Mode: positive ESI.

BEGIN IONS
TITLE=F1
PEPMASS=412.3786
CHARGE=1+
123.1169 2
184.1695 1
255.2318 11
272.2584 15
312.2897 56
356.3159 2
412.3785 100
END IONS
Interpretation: Ion C25H50NO3+, likely [M+H]+ of C25H49NO3; structure open. Class: Fatty Acyls. RT 31.6 min.
Possible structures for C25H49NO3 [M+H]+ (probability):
  CCCCCCCCCCCCCC(=O)OCCN1C(C)(C)CC(O)CC1(C)C (in silico) (18%)
  other (82%)
Peak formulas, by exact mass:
  255.2318 = C16H31O2+
  272.2584 = C16H34NO2+
  312.2897 = C19H38NO2+
  412.3785 = precursor

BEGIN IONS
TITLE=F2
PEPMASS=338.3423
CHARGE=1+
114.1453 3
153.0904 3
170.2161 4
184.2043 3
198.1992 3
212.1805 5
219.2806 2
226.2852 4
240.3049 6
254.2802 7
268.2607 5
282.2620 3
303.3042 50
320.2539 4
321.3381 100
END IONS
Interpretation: Composition C22H44NO+; not identified further. RT 35.4 min.
Peak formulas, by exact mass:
  303.3042 = C22H39+

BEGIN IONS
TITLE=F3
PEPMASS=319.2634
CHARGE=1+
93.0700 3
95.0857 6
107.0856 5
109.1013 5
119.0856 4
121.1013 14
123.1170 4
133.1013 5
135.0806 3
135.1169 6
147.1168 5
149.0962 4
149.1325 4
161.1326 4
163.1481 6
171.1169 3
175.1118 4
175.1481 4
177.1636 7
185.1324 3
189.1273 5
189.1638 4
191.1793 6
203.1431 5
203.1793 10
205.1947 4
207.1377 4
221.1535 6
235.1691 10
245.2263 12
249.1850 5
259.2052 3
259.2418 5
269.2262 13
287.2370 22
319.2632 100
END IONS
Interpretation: Lipid FA 20:4 methyl ester (C21H34O2, [M+H]+), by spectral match. Double-bond position and branching are not determined. Class: fatty acid ester. RT 29.5 min.
Peak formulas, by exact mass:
  93.0700 = C7H9+
  95.0857 = C7H11+
  107.0856 = C8H11+
  109.1013 = C8H13+
  119.0856 = C9H11+
  121.1013 = C9H13+
  123.1170 = C9H15+
  133.1013 = C10H13+
  135.0806 = C9H11O+
  135.1169 = C10H15+
  147.1168 = C11H15+
  149.0962 = C10H13O+
  149.1325 = C11H17+
  161.1326 = C12H17+
  163.1481 = C12H19+
  171.1169 = C13H15+
  175.1118 = C12H15O+
  175.1481 = C13H19+
  177.1636 = C13H21+
  189.1273 = C13H17O+
  189.1638 = C14H21+
  191.1793 = C14H23+
  203.1431 = C14H19O+
  203.1793 = C15H23+
  205.1947 = C15H25+
  207.1377 = C13H19O2+
  221.1535 = C14H21O2+
  235.1691 = C15H23O2+
  245.2263 = C18H29+
  249.1850 = C16H25O2+
  259.2052 = C18H27O+
  259.2418 = C19H31+
  269.2262 = C20H29+
  287.2370 = C20H31O+
  319.2632 = precursor

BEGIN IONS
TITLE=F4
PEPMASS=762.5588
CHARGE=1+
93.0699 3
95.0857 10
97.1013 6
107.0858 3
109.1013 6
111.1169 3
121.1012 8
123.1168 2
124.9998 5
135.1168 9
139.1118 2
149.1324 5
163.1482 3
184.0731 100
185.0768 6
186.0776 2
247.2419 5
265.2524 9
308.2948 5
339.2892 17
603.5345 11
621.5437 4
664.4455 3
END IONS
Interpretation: Ion C41H81NO9P+, likely [M+H]+ of C41H80NO9P; structure open. Class: Glycerophospholipids. RT 43.4 min.
Peak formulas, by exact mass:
  95.0857 = C7H11+
  97.1013 = C7H13+
  109.1013 = C8H13+
  121.1012 = C9H13+
  124.9998 = C2H6O4P+
  135.1168 = C10H15+
  149.1324 = C11H17+
  184.0731 = C5H15NO4P+
  247.2419 = C18H31+
  265.2524 = C18H33O+
  308.2948 = C20H38NO+
  339.2892 = C21H39O3+
  603.5345 = C39H71O4+
  621.5437 = C39H73O5+

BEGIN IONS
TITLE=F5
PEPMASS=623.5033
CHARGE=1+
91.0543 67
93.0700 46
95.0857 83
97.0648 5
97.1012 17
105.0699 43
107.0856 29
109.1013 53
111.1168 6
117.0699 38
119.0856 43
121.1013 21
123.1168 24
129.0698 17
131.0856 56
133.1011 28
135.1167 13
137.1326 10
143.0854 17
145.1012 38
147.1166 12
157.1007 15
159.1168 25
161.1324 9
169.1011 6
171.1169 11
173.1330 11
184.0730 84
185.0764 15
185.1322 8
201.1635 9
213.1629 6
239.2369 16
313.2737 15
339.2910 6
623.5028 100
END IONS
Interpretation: Formula only (level 4): ion C41H67O4+; adduct uncertain. RT 38.2 min.
Peak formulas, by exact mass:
  91.0543 = C7H7+
  93.0700 = C7H9+
  95.0857 = C7H11+
  97.0648 = C6H9O+
  97.1012 = C7H13+
  105.0699 = C8H9+
  107.0856 = C8H11+
  109.1013 = C8H13+
  111.1168 = C8H15+
  117.0699 = C9H9+
  119.0856 = C9H11+
  121.1013 = C9H13+
  123.1168 = C9H15+
  129.0698 = C10H9+
  131.0856 = C10H11+
  133.1011 = C10H13+
  135.1167 = C10H15+
  137.1326 = C10H17+
  143.0854 = C11H11+
  145.1012 = C11H13+
  147.1166 = C11H15+
  157.1007 = C12H13+
  159.1168 = C12H15+
  161.1324 = C12H17+
  169.1011 = C13H13+
  171.1169 = C13H15+
  173.1330 = C13H17+
  184.0730 = C9H12O4+•
  185.1322 = C14H17+
  201.1635 = C15H21+
  213.1629 = C16H21+
  239.2369 = C16H31O+
  313.2737 = C19H37O3+
  339.2910 = C21H39O3+
  623.5028 = precursor

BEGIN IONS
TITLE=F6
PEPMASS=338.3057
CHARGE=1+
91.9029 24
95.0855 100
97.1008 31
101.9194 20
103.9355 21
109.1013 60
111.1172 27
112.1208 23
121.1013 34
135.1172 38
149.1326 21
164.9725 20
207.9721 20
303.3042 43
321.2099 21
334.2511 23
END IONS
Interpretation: Composition C21H40NO2+; not identified further. RT 33.2 min.
Peak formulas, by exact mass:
  95.0855 = C7H11+
  97.1008 = C7H13+
  109.1013 = C8H13+
  111.1172 = C8H15+
  121.1013 = C9H13+
  135.1172 = C10H15+
  149.1326 = C11H17+

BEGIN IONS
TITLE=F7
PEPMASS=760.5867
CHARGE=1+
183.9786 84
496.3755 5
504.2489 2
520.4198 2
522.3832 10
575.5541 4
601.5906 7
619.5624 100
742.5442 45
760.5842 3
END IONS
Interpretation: Level 3: PE 37:1 | C42H82NO8P | [M+H]+. RT 38.2 min.
Peak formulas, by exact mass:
  496.3755 = C25H55NO6P+
  575.5541 = C35H76O3P+
  601.5906 = C41H77O2+
  760.5842 = precursor

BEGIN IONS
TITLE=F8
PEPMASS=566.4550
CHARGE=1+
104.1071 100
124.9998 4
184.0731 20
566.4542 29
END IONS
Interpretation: Composition C30H65NO6P+; not identified further. Class: Glycerophospholipids. RT 39.8 min.
Peak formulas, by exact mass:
  104.1071 = C5H14NO+
  124.9998 = C2H6O4P+
  184.0731 = C5H15NO4P+
  566.4542 = precursor

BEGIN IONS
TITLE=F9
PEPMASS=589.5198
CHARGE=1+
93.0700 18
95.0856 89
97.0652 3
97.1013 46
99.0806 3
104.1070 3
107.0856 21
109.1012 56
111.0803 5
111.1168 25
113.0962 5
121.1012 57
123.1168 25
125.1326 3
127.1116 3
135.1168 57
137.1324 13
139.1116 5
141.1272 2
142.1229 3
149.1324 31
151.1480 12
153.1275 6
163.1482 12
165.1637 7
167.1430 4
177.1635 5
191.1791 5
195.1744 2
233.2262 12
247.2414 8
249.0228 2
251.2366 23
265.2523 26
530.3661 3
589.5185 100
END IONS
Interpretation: Composition C38H69O4+; not identified further. Class: Glycerolipids. RT 42.4 min.
Peak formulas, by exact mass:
  93.0700 = C7H9+
  95.0856 = C7H11+
  97.1013 = C7H13+
  107.0856 = C8H11+
  109.1012 = C8H13+
  111.0803 = C7H11O+
  111.1168 = C8H15+
  113.0962 = C7H13O+
  121.1012 = C9H13+
  123.1168 = C9H15+
  135.1168 = C10H15+
  137.1324 = C10H17+
  139.1116 = C9H15O+
  149.1324 = C11H17+
  151.1480 = C11H19+
  153.1275 = C10H17O+
  163.1482 = C12H19+
  165.1637 = C12H21+
  177.1635 = C13H21+
  191.1791 = C14H23+
  233.2262 = C17H29+
  247.2414 = C18H31+
  251.2366 = C17H31O+
  265.2523 = C18H33O+
  589.5185 = precursor

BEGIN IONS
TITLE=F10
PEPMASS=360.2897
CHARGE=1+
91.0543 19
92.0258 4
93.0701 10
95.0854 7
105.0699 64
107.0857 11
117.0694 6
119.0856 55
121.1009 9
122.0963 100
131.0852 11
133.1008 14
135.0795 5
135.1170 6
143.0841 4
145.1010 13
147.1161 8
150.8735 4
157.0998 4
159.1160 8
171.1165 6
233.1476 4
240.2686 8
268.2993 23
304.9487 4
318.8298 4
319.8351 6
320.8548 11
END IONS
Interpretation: Composition C23H38NO2+; not identified further. RT 29.5 min.
Peak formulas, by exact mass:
  91.0543 = C7H7+
  93.0701 = C7H9+
  95.0854 = C7H11+
  105.0699 = C8H9+
  107.0857 = C8H11+
  117.0694 = C9H9+
  119.0856 = C9H11+
  121.1009 = C9H13+
  122.0963 = C8H12N+
  131.0852 = C10H11+
  133.1008 = C10H13+
  135.0795 = C9H11O+
  135.1170 = C10H15+
  145.1010 = C11H13+
  147.1161 = C11H15+
  159.1160 = C12H15+
  171.1165 = C13H15+
  240.2686 = C16H34N+

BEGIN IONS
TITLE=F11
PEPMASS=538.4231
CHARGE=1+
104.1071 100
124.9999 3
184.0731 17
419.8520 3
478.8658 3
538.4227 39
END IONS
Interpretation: Ion C28H61NO6P+, likely [M+H]+ of C28H60NO6P; structure open. RT 31.6 min.
Peak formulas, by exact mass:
  104.1071 = C5H14NO+
  184.0731 = C5H15NO4P+
  538.4227 = precursor

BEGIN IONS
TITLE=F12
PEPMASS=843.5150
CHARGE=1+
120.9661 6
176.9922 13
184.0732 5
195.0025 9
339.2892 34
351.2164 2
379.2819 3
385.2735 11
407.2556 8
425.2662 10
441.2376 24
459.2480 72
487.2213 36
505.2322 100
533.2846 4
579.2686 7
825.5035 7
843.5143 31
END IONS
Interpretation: Ion C46H77NaO10P+, likely [M+Na]+ of C46H77O10P; structure open. Class: Glycerophospholipids. RT 38.6 min.
Peak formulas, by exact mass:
  176.9922 = C3H7NaO5P+
  195.0025 = C3H9NaO6P+
  339.2892 = C21H39O3+
  385.2735 = C25H37O3+
  441.2376 = C21H39NaO6P+
  459.2480 = C21H41NaO7P+
  487.2213 = C25H37NaO6P+
  505.2322 = C25H39NaO7P+
  579.2686 = C28H45NaO9P+
  825.5035 = C46H75NaO9P+
  843.5143 = precursor

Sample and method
Organism or sample type: Homo sapiens
Acquired on: LTQ Orbitrap Velos
This injection: strain: Calu-3; time: 36 h; method: lipidomics LC-MS/MS, positive mode, C18 column, LTQ Orbitrap Velos; extract: MPLEx chloroform/methanol, organic phase (lipids); treatment: mock infection; material: cultured lung cells, lipid extract
Title: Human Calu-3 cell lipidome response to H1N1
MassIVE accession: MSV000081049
